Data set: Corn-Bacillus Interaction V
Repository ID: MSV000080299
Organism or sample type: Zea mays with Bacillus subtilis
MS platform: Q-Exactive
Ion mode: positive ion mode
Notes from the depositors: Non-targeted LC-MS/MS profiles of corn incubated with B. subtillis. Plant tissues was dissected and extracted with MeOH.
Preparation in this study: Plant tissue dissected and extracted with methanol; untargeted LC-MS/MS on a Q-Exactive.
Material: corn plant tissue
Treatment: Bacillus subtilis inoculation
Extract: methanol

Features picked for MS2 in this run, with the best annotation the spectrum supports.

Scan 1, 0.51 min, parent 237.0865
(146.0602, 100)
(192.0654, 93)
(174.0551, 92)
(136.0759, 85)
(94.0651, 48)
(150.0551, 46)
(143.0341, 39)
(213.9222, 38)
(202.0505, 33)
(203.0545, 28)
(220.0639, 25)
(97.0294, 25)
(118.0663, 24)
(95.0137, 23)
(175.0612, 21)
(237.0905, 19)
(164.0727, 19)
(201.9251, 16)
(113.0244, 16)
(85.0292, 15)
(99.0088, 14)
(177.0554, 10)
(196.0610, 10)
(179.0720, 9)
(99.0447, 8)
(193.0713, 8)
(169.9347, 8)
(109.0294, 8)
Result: C11H12N2O4, [M+H]+: Formylkynurenine or an isomer (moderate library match). NC(CC(=O)c1ccccc1NC=O)C(=O)O.
Peak assignments: 94.0651 C6H8N+; 136.0759 C8H10NO+; 146.0602 C9H8NO+ loss of C2H5NO3; 150.0551 C8H8NO2+ loss of C3H5NO2; 174.0551 C10H8NO2+ loss of CH5NO2; 192.0654 C10H10NO3+ loss of CH3NO; 202.0505 C11H8NO3+ loss of H2O + NH3

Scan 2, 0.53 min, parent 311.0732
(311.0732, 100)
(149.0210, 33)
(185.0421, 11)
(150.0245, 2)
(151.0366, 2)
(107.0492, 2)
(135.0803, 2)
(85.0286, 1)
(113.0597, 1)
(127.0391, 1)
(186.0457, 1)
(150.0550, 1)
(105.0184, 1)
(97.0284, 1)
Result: Ion formula C12H16NaO8+; adduct and structure open. May be an in-source fragment. Confidence 0.94.
Peak assignments: 107.0492 C7H7O+; 135.0803 C9H11O+; 149.0210 C6H6NaO3+; 151.0366 C6H8NaO3+; 185.0421 C6H10NaO5+; 311.0732 C12H16NaO8+ precursor

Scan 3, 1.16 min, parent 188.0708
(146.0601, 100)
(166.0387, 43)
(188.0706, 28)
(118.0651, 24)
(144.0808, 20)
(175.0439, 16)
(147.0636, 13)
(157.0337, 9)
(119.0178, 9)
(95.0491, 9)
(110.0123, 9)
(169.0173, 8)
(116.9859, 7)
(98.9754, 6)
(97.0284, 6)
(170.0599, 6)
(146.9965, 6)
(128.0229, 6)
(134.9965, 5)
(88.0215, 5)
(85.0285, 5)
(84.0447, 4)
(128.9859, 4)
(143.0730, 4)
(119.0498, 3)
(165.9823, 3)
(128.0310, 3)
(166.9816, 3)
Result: Ion formula C11H10NO2+; adduct and structure open. May be an in-source fragment. Confidence 0.99.
Peak assignments: 84.0447 C4H6NO+; 85.0285 C4H5O2+; 95.0491 C6H7O+ loss of C5H3NO; 97.0284 C5H5O2+ loss of C6H5N; 118.0651 C8H8N+ loss of C3H2O2; 144.0808 C10H10N+ loss of CO2; 146.0601 C9H8NO+ loss of C2H2O; 170.0599 C11H8NO+ loss of H2O; 188.0706 C11H10NO2+ precursor

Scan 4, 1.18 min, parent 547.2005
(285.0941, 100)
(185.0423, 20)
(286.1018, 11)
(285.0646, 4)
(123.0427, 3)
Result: Ion formula C22H36NaO14+; adduct and structure open. Confidence 0.96.
Peak assignments: 185.0423 C6H10NaO5+; 285.0941 C11H18NaO7+

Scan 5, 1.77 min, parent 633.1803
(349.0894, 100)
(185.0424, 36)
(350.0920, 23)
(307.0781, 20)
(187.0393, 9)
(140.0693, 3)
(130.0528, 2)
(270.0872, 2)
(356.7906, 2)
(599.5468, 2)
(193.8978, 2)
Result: Ion C28H34NaO15+, likely [M+Na]+ of C28H34O15; structure open. Confidence 0.92.
Peak assignments: 185.0424 C6H10NaO5+; 187.0393 C11H7O3+; 307.0781 C13H16NaO7+; 349.0894 C15H18NaO8+

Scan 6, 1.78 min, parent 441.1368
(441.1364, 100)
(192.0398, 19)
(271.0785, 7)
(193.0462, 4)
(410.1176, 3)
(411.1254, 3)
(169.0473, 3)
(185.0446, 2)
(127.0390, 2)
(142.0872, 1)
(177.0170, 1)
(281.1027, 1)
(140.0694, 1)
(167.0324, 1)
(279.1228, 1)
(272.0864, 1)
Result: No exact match. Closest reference: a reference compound, COc1cc(OC2OC(COC3OCC(O)(CO)C3O)C(O)C(O)C2O)cc(OC)c1O ([M+Na]+ 487.1422), shifted by -46.0055 (-CH2O2). That gives C18H26O11 ([M+Na]+). The link is tentative.
Peak assignments: 127.0390 C6H7O3+; 192.0398 C8H9NaO4+•; 271.0785 C10H16NaO7+; 410.1176 C17H23NaO10+•; 411.1254 C17H24NaO10+ loss of CH2O; 441.1364 C18H26NaO11+ precursor

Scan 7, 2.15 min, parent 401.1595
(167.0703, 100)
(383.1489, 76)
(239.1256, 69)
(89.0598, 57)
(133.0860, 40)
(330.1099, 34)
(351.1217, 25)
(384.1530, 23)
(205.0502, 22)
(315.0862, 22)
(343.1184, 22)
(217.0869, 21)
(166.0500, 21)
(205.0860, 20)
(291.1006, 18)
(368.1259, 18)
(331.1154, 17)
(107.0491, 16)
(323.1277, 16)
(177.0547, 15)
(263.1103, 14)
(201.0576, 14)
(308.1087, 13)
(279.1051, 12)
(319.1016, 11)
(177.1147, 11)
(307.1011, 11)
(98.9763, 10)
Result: Ion formula C22H25O7+; adduct and structure open. Confidence 1.00.
Chance of each structure: syringaresinol, COc1cc(C2OCC3C(c4cc(OC)c(O)c(OC)c4)OCC23)cc(OC)c1O as [M+H-H2O]+ 0.28; COc1cc(-c2oc(-c3cc(OC)c(O)c(OC)c3)c(C)c2C)cc(OC)c1O as [M+H]+ 0.04; other 0.68
Peak assignments: 89.0598 C4H9O2+; 107.0491 C7H7O+; 133.0860 C6H13O3+; 167.0703 C9H11O3+; 177.0547 C10H9O3+; 205.0502 C11H9O4+; 205.0860 C12H13O3+; 217.0869 C13H13O3+; 291.1006 C19H15O3+; 315.0862 C17H15O6+ loss of C5H10O; 323.1277 C20H19O4+ loss of C2H6O3; 330.1099 C18H18O6+•; 343.1184 C19H19O6+ loss of C3H6O; 351.1217 C21H19O5+ loss of CH6O2; 368.1259 C21H20O6+•; 383.1489 C22H23O6+ loss of H2O

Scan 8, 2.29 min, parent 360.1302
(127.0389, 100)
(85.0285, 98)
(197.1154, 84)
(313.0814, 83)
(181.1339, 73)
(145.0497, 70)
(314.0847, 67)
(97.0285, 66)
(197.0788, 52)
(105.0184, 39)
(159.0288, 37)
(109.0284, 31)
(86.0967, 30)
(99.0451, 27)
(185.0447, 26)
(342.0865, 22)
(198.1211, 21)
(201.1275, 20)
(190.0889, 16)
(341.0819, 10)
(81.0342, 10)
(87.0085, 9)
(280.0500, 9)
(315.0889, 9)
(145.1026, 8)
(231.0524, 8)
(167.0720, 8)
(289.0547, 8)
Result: Ion formula C15H22NO9+; adduct and structure open. Confidence 0.93.
Peak assignments: 81.0342 C5H5O+; 85.0285 C4H5O2+; 87.0085 C3H3O3+; 97.0285 C5H5O2+; 99.0451 C5H7O2+; 105.0184 C3H5O4+; 109.0284 C6H5O2+; 127.0389 C6H7O3+; 145.0497 C6H9O4+; 159.0288 C6H7O5+; 185.0447 C8H9O5+; 201.1275 C14H17O+; 289.0547 C11H13O9+ loss of C4H9N

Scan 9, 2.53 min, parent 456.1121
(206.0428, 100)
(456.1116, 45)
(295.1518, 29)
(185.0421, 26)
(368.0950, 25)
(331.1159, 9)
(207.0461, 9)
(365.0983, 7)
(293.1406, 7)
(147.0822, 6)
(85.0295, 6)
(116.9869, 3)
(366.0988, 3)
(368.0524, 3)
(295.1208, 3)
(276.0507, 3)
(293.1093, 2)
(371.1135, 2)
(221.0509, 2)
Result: Ion formula C17H23NNaO12+; adduct and structure open. This ion alone may not settle the call. Confidence 0.95.
Peak assignments: 185.0421 C6H10NaO5+; 206.0428 C8H9NNaO4+; 331.1159 C16H20NaO6+; 368.0950 C14H19NNaO9+ loss of C3H4O3; 456.1116 C17H23NNaO12+ precursor

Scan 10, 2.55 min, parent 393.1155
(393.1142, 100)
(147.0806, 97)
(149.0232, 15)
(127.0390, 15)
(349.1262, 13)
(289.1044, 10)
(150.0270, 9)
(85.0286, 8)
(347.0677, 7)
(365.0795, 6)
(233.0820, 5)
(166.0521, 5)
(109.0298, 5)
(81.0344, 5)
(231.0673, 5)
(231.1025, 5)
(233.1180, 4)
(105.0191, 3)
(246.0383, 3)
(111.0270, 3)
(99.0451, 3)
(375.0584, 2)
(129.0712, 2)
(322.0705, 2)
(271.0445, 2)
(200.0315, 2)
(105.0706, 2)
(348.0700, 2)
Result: Ion C17H22NaO9+, likely [M+Na]+ of C17H22O9; structure open. Class: Organooxygen compounds. This ion alone may not settle the call. Confidence 0.92.
Peak assignments: 81.0344 C5H5O+; 85.0286 C4H5O2+; 127.0390 C6H7O3+; 147.0806 C10H11O+; 149.0232 C8H5O3+; 231.1025 C14H15O3+; 233.0820 C13H13O4+; 233.1180 C14H17O3+; 289.1044 C14H18NaO5+; 349.1262 C16H22NaO7+ loss of CO2; 393.1142 C17H22NaO9+ precursor

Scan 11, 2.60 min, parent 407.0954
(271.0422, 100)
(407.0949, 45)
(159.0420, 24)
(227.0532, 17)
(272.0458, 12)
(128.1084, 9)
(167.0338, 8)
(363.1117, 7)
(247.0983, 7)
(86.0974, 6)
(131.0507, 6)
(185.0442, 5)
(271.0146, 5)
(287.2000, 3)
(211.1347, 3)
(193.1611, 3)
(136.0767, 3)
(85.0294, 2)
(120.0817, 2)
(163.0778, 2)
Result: Ion C17H20NaO10+, likely [M+Na]+ of C17H20O10; structure open. Class: Organooxygen compounds. Confidence 0.97.
Peak assignments: 159.0420 C8H8NaO2+; 167.0338 C8H7O4+; 185.0442 C8H9O5+; 227.0532 C8H12NaO6+; 271.0422 C9H12NaO8+; 407.0949 C17H20NaO10+ precursor

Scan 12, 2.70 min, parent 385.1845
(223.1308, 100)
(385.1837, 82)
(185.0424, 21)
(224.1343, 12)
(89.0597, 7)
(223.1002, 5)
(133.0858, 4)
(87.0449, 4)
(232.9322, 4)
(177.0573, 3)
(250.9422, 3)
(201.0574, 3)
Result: Ion C17H30NaO8+, likely [M+Na]+ of C17H30O8; structure open. Class: Fatty Acyls. Confidence 0.98.
Peak assignments: 89.0597 C4H9O2+; 133.0858 C6H13O3+; 185.0424 C6H10NaO5+; 223.1308 C11H20NaO3+; 385.1837 C17H30NaO8+ precursor
